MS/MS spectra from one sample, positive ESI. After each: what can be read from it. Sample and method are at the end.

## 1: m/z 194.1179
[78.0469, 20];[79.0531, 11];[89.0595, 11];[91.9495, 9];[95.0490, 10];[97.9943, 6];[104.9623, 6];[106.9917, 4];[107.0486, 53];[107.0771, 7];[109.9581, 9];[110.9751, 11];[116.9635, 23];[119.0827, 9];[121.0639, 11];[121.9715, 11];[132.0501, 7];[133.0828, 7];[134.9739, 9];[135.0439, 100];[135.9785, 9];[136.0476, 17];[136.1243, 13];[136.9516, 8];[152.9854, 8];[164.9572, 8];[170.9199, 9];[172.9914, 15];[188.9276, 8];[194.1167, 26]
Ion formula C11H16NO2+; adduct and structure open. Observed at 139 s.
Peaks: 194.1167 precursor; 135.0439 C8H7O2+; 121.0639 C8H9O+; 107.0486 C7H7O+; 95.0490 C6H7O+; 79.0531 C6H7+

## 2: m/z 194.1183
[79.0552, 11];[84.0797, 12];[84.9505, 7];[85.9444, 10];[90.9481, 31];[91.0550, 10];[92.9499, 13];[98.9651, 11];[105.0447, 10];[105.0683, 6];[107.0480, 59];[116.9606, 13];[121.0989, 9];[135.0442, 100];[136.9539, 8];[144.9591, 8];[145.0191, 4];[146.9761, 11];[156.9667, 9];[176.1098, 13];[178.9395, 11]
Likely formula C11H15NO2 ([M+H]+, ion C11H16NO2+). Observed at 140 s.
Peaks: 135.0442 C8H7O2+; 107.0480 C7H7O+; 91.0550 C7H7+; 84.0797 C5H10N+; 79.0552 C6H7+

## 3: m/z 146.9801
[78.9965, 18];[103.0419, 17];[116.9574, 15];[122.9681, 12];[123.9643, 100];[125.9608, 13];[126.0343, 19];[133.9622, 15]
Not annotated. Observed at 145 s.

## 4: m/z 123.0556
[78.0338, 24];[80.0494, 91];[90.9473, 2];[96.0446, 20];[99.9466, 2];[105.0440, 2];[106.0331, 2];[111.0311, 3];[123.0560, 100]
C6H6N2O, seen as [M+H]+; assigned to Nicotinamide, NC(=O)c1cccnc1. Likely class: Pyridines and derivatives. Observed at 151 s.
Ranked candidates for C6H6N2O [M+H]+: Nicotinamide, NC(=O)c1cccnc1 (0.91); something else (0.09)
Peaks: 123.0560 precursor; 96.0446 C5H6NO+; 80.0494 C5H6N+; 78.0338 C5H4N+

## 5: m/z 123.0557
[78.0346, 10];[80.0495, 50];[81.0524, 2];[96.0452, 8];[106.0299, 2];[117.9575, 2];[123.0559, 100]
C6H6N2O, seen as [M+H]+; assigned to Nicotinamide, NC(=O)c1cccnc1. Likely class: Pyridines and derivatives. Observed at 152 s.
Ranked candidates for C6H6N2O [M+H]+: Nicotinamide, NC(=O)c1cccnc1 (0.90); something else (0.10)
Peaks: 123.0559 precursor; 96.0452 C5H6NO+; 80.0495 C5H6N+; 78.0346 C5H4N+

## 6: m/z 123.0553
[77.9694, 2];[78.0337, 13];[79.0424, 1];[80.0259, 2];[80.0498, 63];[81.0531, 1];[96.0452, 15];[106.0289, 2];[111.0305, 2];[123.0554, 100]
C6H6N2O, seen as [M+H]+; assigned to Nicotinamide, NC(=O)c1cccnc1. Likely class: Pyridines and derivatives. Observed at 154 s.
Ranked candidates for C6H6N2O [M+H]+: Nicotinamide, NC(=O)c1cccnc1 (0.91); something else (0.09)
Peaks: 123.0554 precursor; 96.0452 C5H6NO+; 80.0498 C5H6N+; 78.0337 C5H4N+

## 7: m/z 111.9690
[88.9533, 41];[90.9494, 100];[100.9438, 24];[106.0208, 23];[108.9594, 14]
No annotation. Observed at 155 s.

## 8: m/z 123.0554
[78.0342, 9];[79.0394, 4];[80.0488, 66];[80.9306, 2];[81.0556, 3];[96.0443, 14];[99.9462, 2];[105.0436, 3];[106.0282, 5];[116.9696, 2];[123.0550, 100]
C6H6N2O, seen as [M+H]+; assigned to Nicotinamide, NC(=O)c1cccnc1. Likely class: Pyridines and derivatives. Observed at 156 s.
Ranked candidates for C6H6N2O [M+H]+: Nicotinamide, NC(=O)c1cccnc1 (0.90); something else (0.10)
Peaks: 123.0550 precursor; 106.0282 C6H4NO+; 105.0436 C6H5N2+; 96.0443 C5H6NO+; 80.0488 C5H6N+; 78.0342 C5H4N+

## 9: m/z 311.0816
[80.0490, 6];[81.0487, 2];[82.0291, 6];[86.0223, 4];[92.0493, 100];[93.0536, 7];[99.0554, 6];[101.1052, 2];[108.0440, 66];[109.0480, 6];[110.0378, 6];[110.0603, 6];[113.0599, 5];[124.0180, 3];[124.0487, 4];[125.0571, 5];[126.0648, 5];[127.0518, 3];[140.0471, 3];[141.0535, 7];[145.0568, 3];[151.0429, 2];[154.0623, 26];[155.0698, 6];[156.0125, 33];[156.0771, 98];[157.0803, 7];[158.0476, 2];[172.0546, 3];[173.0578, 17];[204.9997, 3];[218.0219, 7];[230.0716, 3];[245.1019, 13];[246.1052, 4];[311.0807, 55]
Level 2: Sulfadimethoxine | C12H14N4O4S | [M+H]+ | COc1cc(NS(=O)(=O)c2ccc(N)cc2)nc(OC)n1 Alternative with the same formula: Sulfadoxine (COc1ncnc(NS(=O)(=O)c2ccc(N)cc2)c1OC). Belongs to Benzene and substituted derivatives. Observed at 159 s.
Peaks: 311.0807 precursor; 245.1019 C12H13N4O2+; 172.0546 C6H10N3OS+; 156.0771 C6H10N3O2+; 156.0125 C6H6NO2S+; 155.0698 C8H11O3+; 154.0623 C6H8N3O2+; 127.0518 C5H7N2O2+; 126.0648 C5H8N3O+; 125.0571 C2H9N2O4+; 108.0440 C6H6NO+; 99.0554 C4H7N2O+; 92.0493 C6H6N+; 82.0291 C4H4NO+; 80.0490 C5H6N+

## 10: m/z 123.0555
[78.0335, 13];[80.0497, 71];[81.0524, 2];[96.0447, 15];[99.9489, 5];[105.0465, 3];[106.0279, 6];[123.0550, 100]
C6H6N2O, seen as [M+H]+; assigned to Nicotinamide, NC(=O)c1cccnc1. Likely class: Pyridines and derivatives. Observed at 160 s.
Ranked candidates for C6H6N2O [M+H]+: Nicotinamide, NC(=O)c1cccnc1 (0.90); something else (0.10)
Peaks: 123.0550 precursor; 106.0279 C6H4NO+; 96.0447 C5H6NO+; 80.0497 C5H6N+; 78.0335 C5H4N+

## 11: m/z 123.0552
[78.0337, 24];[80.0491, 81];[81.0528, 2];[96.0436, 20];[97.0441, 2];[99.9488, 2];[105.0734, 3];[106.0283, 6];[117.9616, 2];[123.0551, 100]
C6H6N2O, seen as [M+H]+; assigned to Nicotinamide, NC(=O)c1cccnc1. Likely class: Pyridines and derivatives. Observed at 161 s.
Ranked candidates for C6H6N2O [M+H]+: Nicotinamide, NC(=O)c1cccnc1 (0.90); something else (0.10)
Peaks: 123.0551 precursor; 106.0283 C6H4NO+; 96.0436 C5H6NO+; 80.0491 C5H6N+; 78.0337 C5H4N+

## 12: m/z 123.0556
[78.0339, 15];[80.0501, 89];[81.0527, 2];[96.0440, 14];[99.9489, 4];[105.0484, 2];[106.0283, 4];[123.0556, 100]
C6H6N2O, seen as [M+H]+; assigned to Nicotinamide, NC(=O)c1cccnc1. Likely class: Pyridines and derivatives. Observed at 167 s.
Ranked candidates for C6H6N2O [M+H]+: Nicotinamide, NC(=O)c1cccnc1 (0.90); something else (0.10)
Peaks: 123.0556 precursor; 96.0440 C5H6NO+; 80.0501 C5H6N+; 78.0339 C5H4N+

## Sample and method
MS platform: maXis
Run type: blank
Data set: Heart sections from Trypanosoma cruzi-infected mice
